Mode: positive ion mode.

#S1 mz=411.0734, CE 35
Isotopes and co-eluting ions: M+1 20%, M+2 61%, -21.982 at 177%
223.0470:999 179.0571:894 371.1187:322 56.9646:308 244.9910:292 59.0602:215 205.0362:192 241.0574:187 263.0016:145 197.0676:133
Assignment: Unassigned. RT = 578 s

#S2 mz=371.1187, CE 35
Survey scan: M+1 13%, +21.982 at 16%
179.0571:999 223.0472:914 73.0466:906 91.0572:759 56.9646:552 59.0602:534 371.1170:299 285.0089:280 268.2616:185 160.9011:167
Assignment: Unassigned. RT = 580 s

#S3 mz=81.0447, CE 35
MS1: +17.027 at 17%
40.0181:999[C2H2N+] 54.0337:892[C3H4N+] 81.0447:299[precursor]
Assignment: Ion formula C4H5N2+; adduct and structure open. Confidence 0.99. RT = 579 s

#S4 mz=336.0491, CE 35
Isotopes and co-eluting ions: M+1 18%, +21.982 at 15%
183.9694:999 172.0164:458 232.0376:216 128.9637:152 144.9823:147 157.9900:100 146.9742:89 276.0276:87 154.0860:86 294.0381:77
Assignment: No confident match or formula. RT = 579 s

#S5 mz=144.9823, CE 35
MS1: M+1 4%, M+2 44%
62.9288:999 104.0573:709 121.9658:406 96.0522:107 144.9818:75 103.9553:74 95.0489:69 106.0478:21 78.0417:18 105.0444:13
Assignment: Unknown. RT = 581 s

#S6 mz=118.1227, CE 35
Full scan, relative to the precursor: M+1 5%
86.0962:999[C5H12N+] 58.0649:209[C3H8N+] 118.1224:169[precursor] 95.0489:96 59.0728:93 100.1118:38 74.0598:26 101.1196:25 105.0445:19 44.0493:16
Assignment: Ion formula C6H16NO+; adduct and structure open. Confidence 1.00. RT = 579 s

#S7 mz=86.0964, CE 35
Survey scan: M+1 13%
86.0962:999[precursor] 58.0649:371[C3H8N+] 44.0494:81[C2H6N+] 41.0384:63[C3H5+] 43.0541:29[C3H7+] 68.0494:24 57.0572:22 69.8897:20
Assignment: Ion formula C5H12N+; adduct and structure open. Confidence 1.00. RT = 580 s

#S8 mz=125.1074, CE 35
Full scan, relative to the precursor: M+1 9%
125.1070:999[precursor] 69.0445:308[C3H5N2+] 110.0836:227 109.0758:208[C6H9N2+] 57.0697:147[C4H9+] 95.0600:73[C5H7N2+] 42.0338:58[C2H4N+] 41.0384:45[C3H5+] 110.0877:43 107.0601:39
Assignment: Ion formula C7H13N2+; adduct and structure open. Class: Azoles. Confidence 1.00. RT = 579 s

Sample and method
Sample origin: Homo sapiens
Acquired on: Thermo Orbitrap Fusion Lumos Tribrid
Treatment: untreated control
Health: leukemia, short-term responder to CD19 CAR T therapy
Material: CAR-T cells
Method: HILIC positive mode
Run details: outcome: Short term responders
Dataset: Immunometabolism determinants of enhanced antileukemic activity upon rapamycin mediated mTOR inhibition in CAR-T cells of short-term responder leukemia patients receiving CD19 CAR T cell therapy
